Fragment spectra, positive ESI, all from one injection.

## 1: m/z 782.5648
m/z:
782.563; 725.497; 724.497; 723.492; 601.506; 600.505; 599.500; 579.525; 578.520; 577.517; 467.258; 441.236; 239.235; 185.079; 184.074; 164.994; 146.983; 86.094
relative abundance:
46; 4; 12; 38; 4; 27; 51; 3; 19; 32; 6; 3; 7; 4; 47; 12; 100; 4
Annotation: The ion is C42H82NNaO8P+. Class: Glycerophospholipids. Confidence 1.00. RT = 373 s.
Fragment ions: 782.563 = precursor | 723.492 = C39H73NaO8P+ (loss of C3H9N) | 467.258 = C23H41NaO6P+ | 146.983 = C2H5NaO4P+

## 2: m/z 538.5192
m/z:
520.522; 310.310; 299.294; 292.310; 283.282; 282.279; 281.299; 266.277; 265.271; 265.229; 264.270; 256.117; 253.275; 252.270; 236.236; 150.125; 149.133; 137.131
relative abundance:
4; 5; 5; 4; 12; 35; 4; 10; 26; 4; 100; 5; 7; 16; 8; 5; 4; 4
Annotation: Cer 18:1;O2/16:0, C34H67NO3, [M+H]+; ceramide by its class-specific fragments. RT = 458 s.
Fragment ions: 310.310 = C20H40NO+ | 299.294 = C19H39O2+ | 282.279 = C18H36NO+ | 264.270 = C18H34N+ | 252.270 = C17H34N+ | 149.133 = C11H17+

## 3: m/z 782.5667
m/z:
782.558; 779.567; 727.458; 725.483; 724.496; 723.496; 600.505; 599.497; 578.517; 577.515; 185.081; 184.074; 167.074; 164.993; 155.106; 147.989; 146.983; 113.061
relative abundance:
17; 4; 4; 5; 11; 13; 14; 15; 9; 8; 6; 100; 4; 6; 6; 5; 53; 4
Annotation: The ion is C42H82NNaO8P+. Class: Glycerophospholipids. Confidence 0.97. RT = 405 s.
Fragment ions: 724.496 = C38H72NNaO8P+ (loss of C4H10) | 723.496 = C39H73NaO8P+ (loss of C3H9N) | 185.081 = C9H13O4+ | 164.993 = C2H7NaO5P+ | 146.983 = C2H5NaO4P+ | 113.061 = C6H9O2+

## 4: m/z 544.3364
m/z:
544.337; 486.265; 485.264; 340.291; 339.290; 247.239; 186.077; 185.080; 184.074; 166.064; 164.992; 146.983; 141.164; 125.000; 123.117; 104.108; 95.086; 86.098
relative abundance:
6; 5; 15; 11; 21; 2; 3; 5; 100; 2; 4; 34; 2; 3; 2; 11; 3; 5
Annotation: The ion is C26H52NNaO7P+. Class: Glycerophospholipids. Confidence 0.95. RT = 219 s.
Fragment ions: 544.337 = precursor | 485.264 = C23H43NaO7P+ (loss of C3H9N) | 164.992 = C2H7NaO5P+ | 146.983 = C2H5NaO4P+ | 104.108 = C5H14NO+ | 86.098 = C5H12N+

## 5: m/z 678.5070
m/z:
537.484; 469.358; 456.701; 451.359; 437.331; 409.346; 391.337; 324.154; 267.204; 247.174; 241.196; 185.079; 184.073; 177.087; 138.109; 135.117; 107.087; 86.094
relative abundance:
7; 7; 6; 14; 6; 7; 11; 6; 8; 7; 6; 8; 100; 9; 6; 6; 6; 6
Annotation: The ion is C36H73NO8P+. Class: Glycerophospholipids. Confidence 0.97. RT = 390 s.
Fragment ions: 451.359 = C24H52O5P+ | 409.346 = C22H50O4P+ | 391.337 = C22H48O3P+ | 241.196 = C18H25+ | 184.073 = C5H15NO4P+ | 135.117 = C10H15+ | 107.087 = C8H11+

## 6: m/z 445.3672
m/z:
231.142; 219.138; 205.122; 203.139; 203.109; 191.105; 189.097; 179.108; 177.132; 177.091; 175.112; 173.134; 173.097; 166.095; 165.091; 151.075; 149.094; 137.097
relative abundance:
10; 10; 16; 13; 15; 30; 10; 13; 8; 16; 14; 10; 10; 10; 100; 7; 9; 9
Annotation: The ion is C29H49O3+. Class: Prenol lipids. Confidence 1.00. RT = 365 s.
Fragment ions: 219.138 = C14H19O2+ | 205.122 = C13H17O2+ | 203.109 = C13H15O2+ | 179.108 = C11H15O2+ | 177.091 = C11H13O2+ | 175.112 = C12H15O+ | 173.134 = C13H17+ | 173.097 = C12H13O+ | 165.091 = C10H13O2+ | 151.075 = C9H11O2+ | 137.097 = C9H13O+

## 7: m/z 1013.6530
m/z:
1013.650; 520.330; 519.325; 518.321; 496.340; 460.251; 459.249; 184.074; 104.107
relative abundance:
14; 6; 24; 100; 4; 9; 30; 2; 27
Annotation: The ion is C48H100N2NaO14P2+. Class: Glycerophospholipids. Confidence 0.99. RT = 214 s.
Fragment ions: 1013.650 = precursor | 104.107 = C5H14NO+

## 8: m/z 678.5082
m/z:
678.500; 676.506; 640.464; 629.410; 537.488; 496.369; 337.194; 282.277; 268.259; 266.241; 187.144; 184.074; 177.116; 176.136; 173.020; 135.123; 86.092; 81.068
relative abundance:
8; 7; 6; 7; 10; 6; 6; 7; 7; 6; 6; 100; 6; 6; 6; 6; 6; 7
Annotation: The ion is C36H73NO8P+. Class: Glycerophospholipids. Confidence 0.97. RT = 398 s.
Fragment ions: 537.488 = C34H65O4+ | 184.074 = C5H15NO4P+ | 173.020 = C3H10O6P+

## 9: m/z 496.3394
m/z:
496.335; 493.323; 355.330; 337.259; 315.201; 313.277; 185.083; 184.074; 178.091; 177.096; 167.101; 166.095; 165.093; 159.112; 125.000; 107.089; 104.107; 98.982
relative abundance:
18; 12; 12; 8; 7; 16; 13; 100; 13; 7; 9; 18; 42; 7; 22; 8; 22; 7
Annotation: lysophosphatidylcholine; LPC 16:0; C24H50NO7P; [M+H]+. RT = 278 s.
Fragment ions: 313.277 = C19H37O3+ | 185.083 = C9H13O4+ | 184.074 = C5H15NO4P+ | 165.093 = C10H13O2+ | 125.000 = C2H6O4P+ | 104.107 = C5H14NO+

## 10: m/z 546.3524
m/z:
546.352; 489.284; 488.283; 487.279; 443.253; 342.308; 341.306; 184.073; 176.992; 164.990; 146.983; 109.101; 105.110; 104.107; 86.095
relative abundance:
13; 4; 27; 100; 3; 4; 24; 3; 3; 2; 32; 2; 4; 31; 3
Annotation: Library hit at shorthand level: LPC 18:0 | C26H54NO7P | [M+Na]+. RT = 257 s.
Fragment ions: 546.352 = precursor | 487.279 = C23H45NaO7P+ (loss of C3H9N) | 341.306 = C21H41O3+ | 146.983 = C2H5NaO4P+ | 109.101 = C8H13+ | 104.107 = C5H14NO+

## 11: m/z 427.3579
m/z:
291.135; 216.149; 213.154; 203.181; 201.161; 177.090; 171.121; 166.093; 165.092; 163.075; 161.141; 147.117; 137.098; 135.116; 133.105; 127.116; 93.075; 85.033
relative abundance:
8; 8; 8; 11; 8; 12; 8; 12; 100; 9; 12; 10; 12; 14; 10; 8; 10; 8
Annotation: The ion is C29H47O2+. Confidence 0.94. RT = 274 s.
Structure candidates for C29H46O2 [M+H]+, most likely first: Cc1c(C)c2c(c(C)c1O)CCC(C)(CCCC(C)CC=CC(C)C=CCC(C)C)O2 (11%) | CC(C)=CCCC(C)=CCCC(C)CCCC1(C)CCc2c(C)c(O)c(C)c(C)c2O1 (3%) | none of these (86%)
Fragment ions: 203.181 = C15H23+ | 177.090 = C11H13O2+ | 165.092 = C10H13O2+ | 163.075 = C10H11O2+ | 147.117 = C11H15+ | 137.098 = C9H13O+ | 135.116 = C10H15+

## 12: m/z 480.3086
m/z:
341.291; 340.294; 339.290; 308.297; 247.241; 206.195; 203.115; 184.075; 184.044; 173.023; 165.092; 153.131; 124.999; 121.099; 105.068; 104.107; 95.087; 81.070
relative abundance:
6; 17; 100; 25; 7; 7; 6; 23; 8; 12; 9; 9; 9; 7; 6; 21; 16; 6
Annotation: The ion is C23H47NO7P+. Class: Glycerophospholipids. Confidence 1.00. RT = 221 s.
Fragment ions: 339.290 = C21H39O3+ | 308.297 = C20H38NO+ | 247.241 = C18H31+ | 165.092 = C10H13O2+ | 104.107 = C5H14NO+ | 81.070 = C6H9+

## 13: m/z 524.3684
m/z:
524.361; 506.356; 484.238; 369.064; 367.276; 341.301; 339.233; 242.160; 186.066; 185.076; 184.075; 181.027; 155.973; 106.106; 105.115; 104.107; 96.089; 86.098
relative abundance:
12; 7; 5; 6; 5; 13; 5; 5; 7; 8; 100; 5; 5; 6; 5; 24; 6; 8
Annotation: lysophosphatidylcholine; LPC 18:0; C26H54NO7P; [M+H]+. RT = 298 s.
Fragment ions: 339.233 = C16H36O5P+ | 181.027 = C5H10O5P+ | 104.107 = C5H14NO+

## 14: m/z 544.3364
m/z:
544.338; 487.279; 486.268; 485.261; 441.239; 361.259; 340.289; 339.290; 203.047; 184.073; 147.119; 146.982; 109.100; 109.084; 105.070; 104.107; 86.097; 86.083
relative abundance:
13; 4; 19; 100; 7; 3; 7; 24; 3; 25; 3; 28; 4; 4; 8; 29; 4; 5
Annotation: Likely formula C26H52NO7P ([M+Na]+, ion C26H52NNaO7P+). Class: Glycerophospholipids. Confidence 0.96. RT = 231 s.
Fragment ions: 544.338 = precursor | 485.261 = C23H43NaO7P+ (loss of C3H9N) | 441.239 = C21H39NaO6P+ | 146.982 = C2H5NaO4P+ | 105.070 = C8H9+ | 104.107 = C5H14NO+ | 86.097 = C5H12N+

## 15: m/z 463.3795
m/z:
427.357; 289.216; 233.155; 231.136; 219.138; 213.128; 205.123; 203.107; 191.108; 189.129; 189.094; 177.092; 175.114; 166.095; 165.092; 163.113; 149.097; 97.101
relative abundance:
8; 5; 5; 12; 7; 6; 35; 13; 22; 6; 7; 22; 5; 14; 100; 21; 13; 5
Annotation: Likely formula C29H50O4 ([M+H]+, ion C29H51O4+). Class: Prenol lipids. Confidence 0.97. RT = 353 s.
Structure candidates for C29H50O4 [M+H]+, most likely first: Cc1c(C)c2c(c(C)c1O)CCC(C)(CCCC(C)CCCC(C)(O)CCCC(C)(C)O)O2 (22%) | Cc1c(C)c2c(c(C)c1O)CCC(C)(CCCC(C)CC(O)CC(C)CCCC(C)(C)O)O2 (5%) | CC1=C(C)C(=O)C(CCC(C)(O)CCCC(C)CCCC(C)CCCC(C)CO)=C(C)C1=O (4%) | none of these (69%)
Fragment ions: 427.357 = C29H47O2+ (loss of 2 H2O) | 289.216 = C19H29O2+ | 233.155 = C15H21O2+ | 219.138 = C14H19O2+ | 213.128 = C15H17O+ | 205.123 = C13H17O2+ | 203.107 = C13H15O2+ | 191.108 = C12H15O2+ | 189.129 = C13H17O+ | 177.092 = C11H13O2+ | 165.092 = C10H13O2+ | 163.113 = C11H15O+ | 149.097 = C10H13O+ | 97.101 = C7H13+

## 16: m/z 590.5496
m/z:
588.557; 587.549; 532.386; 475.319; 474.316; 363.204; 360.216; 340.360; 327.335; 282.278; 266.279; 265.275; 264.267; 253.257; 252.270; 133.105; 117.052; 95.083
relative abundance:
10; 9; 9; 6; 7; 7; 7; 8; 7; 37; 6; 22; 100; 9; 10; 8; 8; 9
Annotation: [M+H]+ of Cer 18:1;O2/20:2, C38H71NO3 (rule-based lipid annotation). RT = 437 s.
Fragment ions: 340.360 = C22H46NO+ | 282.278 = C18H36NO+ | 252.270 = C17H34N+

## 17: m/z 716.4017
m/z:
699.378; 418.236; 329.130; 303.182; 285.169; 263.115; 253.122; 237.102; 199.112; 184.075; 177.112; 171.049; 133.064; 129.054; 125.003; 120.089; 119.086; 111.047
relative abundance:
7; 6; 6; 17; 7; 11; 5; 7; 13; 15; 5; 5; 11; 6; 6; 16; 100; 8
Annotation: No annotation. RT = 412 s

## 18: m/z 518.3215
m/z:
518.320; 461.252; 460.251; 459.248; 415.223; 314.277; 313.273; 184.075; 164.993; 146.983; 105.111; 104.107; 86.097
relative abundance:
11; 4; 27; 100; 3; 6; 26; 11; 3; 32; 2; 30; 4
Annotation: [M+Na]+ of C24H50NO7P. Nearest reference: LPC 16:0; the fit is partial. RT = 214 s.
Fragment ions: 518.320 = precursor | 459.248 = C21H41NaO7P+ (loss of C3H9N) | 415.223 = C19H37NaO6P+ | 313.273 = C19H37O3+ | 146.983 = C2H5NaO4P+ | 104.107 = C5H14NO+ | 86.097 = C5H12N+

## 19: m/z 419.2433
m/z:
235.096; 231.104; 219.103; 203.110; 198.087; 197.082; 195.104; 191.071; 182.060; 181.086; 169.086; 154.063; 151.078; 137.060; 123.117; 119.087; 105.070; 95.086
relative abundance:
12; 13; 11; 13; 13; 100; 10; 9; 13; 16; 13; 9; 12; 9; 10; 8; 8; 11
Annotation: The ion is C24H35O6+. Confidence 0.99. RT = 246 s.
Fragment ions: 235.096 = C13H15O4+ | 231.104 = C14H15O3+ | 219.103 = C13H15O3+ | 197.082 = C10H13O4+ | 191.071 = C11H11O3+ | 181.086 = C10H13O3+ | 169.086 = C9H13O3+ | 137.060 = C8H9O2+ | 123.117 = C9H15+ | 119.087 = C9H11+ | 105.070 = C8H9+ | 95.086 = C7H11+

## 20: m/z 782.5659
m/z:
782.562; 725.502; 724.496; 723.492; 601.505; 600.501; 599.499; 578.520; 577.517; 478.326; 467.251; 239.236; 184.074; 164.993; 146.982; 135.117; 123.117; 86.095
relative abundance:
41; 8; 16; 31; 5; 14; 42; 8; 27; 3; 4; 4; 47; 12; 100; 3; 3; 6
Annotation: The ion is C42H82NNaO8P+. Confidence 1.00. RT = 374 s.
Fragment ions: 782.562 = precursor | 723.492 = C39H73NaO8P+ (loss of C3H9N) | 164.993 = C2H7NaO5P+ | 146.982 = C2H5NaO4P+

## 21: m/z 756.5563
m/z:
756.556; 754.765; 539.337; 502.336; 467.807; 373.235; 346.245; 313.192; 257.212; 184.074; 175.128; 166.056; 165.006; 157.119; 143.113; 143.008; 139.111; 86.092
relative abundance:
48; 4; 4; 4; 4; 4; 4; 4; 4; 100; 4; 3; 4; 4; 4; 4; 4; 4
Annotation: Level 3: PC 34:3 | C42H78NO8P | [M+H]+. RT = 426 s.
Fragment ions: 756.556 = precursor | 184.074 = C5H15NO4P+

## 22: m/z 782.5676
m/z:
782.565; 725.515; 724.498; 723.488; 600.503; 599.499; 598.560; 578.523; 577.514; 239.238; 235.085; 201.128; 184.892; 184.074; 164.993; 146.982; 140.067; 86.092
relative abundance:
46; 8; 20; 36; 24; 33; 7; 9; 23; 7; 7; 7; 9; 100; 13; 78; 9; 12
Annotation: The ion is C42H82NNaO8P+. Confidence 1.00. RT = 309 s.
Fragment ions: 782.565 = precursor | 725.515 = C39H75NaO8P+ (loss of C3H7N) | 239.238 = C16H31O+ | 201.128 = C14H17O+ | 164.993 = C2H7NaO5P+ | 146.982 = C2H5NaO4P+

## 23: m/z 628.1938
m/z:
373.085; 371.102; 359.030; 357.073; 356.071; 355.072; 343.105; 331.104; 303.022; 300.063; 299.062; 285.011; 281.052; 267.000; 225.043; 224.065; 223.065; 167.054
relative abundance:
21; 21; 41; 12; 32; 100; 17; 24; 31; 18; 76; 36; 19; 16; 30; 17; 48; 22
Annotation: Unknown. RT = 401 s

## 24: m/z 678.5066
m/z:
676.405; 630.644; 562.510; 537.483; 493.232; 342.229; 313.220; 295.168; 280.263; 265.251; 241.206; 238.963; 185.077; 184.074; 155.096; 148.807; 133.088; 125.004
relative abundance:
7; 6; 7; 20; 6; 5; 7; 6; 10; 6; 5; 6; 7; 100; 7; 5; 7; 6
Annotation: The ion is C36H73NO8P+. Class: Glycerophospholipids. Confidence 1.00. RT = 396 s.
Fragment ions: 342.229 = C18H32NO5+ | 313.220 = C21H29O2+ | 280.263 = C18H34NO+ | 265.251 = C18H33O+ | 184.074 = C5H15NO4P+

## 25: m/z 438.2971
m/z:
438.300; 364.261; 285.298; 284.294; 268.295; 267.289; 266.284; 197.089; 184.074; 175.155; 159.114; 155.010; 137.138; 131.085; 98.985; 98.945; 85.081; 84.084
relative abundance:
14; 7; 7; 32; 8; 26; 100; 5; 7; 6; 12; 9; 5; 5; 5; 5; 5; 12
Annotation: Likely formula C21H44NO6P ([M+H]+, ion C21H45NO6P+). Class: Glycerophospholipids. Confidence 0.91. RT = 223 s.
Fragment ions: 438.300 = precursor | 364.261 = C18H39NO4P+ (loss of C3H6O2) | 284.294 = C18H38NO+ | 266.284 = C18H36N+ | 184.074 = C5H15NO4P+ | 155.010 = C3H8O5P+ | 131.085 = C10H11+ | 98.985 = H4O4P+

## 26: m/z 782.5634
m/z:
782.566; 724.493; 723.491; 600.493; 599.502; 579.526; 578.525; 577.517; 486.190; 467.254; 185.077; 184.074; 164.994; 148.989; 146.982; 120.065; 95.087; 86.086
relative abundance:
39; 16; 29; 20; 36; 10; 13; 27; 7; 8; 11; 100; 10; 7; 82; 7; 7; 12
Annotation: The ion is C42H82NNaO8P+. Confidence 1.00. RT = 322 s.
Fragment ions: 782.566 = precursor | 724.493 = C38H72NNaO8P+ (loss of C4H10) | 723.491 = C39H73NaO8P+ (loss of C3H9N) | 467.254 = C23H41NaO6P+ | 146.982 = C2H5NaO4P+ | 120.065 = C4H10NO3+ | 95.087 = C7H11+

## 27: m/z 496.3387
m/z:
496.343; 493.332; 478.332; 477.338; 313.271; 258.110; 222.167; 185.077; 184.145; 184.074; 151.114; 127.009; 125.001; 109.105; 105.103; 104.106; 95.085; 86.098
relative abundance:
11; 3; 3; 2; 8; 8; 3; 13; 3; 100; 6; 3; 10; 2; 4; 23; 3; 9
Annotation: lysophosphatidylcholine; LPC 16:0; C24H50NO7P; [M+H]+. RT = 243 s.
Fragment ions: 496.343 = precursor | 258.110 = C8H21NO6P+ | 184.074 = C5H15NO4P+ | 125.001 = C2H6O4P+ | 104.106 = C5H14NO+ | 86.098 = C5H12N+

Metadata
Organism or sample type: Mus musculus
Instrument: impact
Material: feces
Genotype: ApoE knockout
Data set: ApoE-Knockout Mice Hypoxia Antibiotics
